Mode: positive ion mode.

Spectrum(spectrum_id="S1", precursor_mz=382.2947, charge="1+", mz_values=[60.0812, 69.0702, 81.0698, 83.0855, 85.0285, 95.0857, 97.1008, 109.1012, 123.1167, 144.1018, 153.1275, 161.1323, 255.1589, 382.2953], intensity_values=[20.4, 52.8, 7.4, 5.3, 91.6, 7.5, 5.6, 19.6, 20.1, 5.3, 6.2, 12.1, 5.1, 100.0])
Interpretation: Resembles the [M+H]+ spectrum of CAR 18:2 (m/z 424.3421); the precursor differs by -C3H6. Likely C22H39NO4, observed as [M+H]+. Probably C3H6 fewer (shorter chain); the site is not known. The link is tentative. RT 5.3 min.

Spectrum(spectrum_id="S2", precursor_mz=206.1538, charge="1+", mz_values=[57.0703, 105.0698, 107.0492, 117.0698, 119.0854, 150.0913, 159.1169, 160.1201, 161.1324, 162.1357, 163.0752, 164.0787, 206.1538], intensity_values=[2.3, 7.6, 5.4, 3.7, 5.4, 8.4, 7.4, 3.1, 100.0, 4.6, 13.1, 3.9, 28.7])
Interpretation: Composition C13H20NO+; not identified further. RT 4.9 min.

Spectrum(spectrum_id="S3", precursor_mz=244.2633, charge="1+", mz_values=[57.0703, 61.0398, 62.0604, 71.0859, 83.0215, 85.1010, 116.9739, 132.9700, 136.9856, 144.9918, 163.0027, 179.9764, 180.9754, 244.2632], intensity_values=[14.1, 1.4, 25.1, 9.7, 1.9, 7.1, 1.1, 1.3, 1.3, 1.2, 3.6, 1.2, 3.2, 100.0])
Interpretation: Assigned ions: 62.0604 C2H8NO+, 57.0703 C4H9+. C15H34NO+; most likely C15H33NO as [M+H]+. No structure assigned. RT 5.2 min.
Ranked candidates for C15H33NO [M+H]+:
  2-(tridecan-2-ylamino)ethanol, CCCCCCCCCCCC(C)NCCO 0.34
  2-tridecoxyethanamine, CCCCCCCCCCCCCOCCN 0.06
  something else 0.60

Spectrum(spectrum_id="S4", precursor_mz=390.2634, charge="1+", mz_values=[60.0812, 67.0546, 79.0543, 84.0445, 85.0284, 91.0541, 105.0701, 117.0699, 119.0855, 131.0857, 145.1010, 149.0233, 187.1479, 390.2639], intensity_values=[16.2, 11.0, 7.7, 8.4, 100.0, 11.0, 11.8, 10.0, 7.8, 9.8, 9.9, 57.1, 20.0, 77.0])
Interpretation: Fragments: 187.1479 C14H19+, 149.0233 C8H5O3+, 105.0701 C8H9+, 85.0284 C4H5O2+, 67.0546 C5H7+, 60.0812 C3H10N+. Composition C23H36NO4+; not identified further. Likely class: Fatty Acyls. RT 5.0 min.

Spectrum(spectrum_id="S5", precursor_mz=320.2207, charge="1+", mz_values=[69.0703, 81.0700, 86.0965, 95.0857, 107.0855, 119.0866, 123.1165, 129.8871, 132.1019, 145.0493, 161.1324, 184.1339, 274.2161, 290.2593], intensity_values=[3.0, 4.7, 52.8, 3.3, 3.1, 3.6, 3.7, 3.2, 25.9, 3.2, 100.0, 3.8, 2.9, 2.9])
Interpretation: C19H30NO3+; most likely C19H29NO3 as [M+H]+. No structure assigned. Likely class: Carboxylic acids and derivatives. RT 5.1 min.
Ranked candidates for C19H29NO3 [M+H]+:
  CCC(C)C(NC(=O)C(C)c1ccc(CC(C)C)cc1)C(=O)O 0.07
  CC(C)Cc1ccc(C(C)C(=O)NC(CC(C)C)C(=O)O)cc1 0.07
  something else 0.86

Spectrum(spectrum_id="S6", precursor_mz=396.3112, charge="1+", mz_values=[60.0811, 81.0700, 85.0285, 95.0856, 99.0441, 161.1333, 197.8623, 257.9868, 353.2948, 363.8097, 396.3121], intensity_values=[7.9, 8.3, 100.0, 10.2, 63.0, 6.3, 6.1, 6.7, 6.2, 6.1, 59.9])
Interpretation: Composition C23H42NO4+; not identified further. Likely class: Fatty Acyls. RT 5.7 min.

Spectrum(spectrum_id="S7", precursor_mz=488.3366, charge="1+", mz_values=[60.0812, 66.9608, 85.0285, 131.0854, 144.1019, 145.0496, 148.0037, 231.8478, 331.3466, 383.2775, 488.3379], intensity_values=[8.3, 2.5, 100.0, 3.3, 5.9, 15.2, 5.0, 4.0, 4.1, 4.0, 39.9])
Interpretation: Peaks explained: 145.0496 C6H9O4+, 85.0285 C4H5O2+. Composition C29H46NO5+; not identified further. Likely class: Fatty Acyls. RT 5.8 min.

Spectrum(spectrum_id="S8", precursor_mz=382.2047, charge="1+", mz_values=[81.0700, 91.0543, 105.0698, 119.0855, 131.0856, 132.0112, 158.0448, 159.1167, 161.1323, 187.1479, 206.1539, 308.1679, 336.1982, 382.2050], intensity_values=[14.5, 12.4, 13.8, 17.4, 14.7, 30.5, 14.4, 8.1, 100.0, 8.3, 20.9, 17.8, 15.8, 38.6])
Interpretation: C20H32NO4S+; most likely C20H31NO4S as [M+H]+. No structure assigned. Likely class: Prenol lipids. RT 5.0 min.
Ranked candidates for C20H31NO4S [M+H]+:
  C=C1CCCC2(C)CC3OC(=O)C(CNC4(C)CCS(=O)(=O)C4)C3CC12 0.43
  something else 0.57

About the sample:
Sample origin: Homo sapiens
Mass spectrometer: Q Exactive
Sample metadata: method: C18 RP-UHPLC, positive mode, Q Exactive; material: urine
Study: IIN - Seed Urine Data
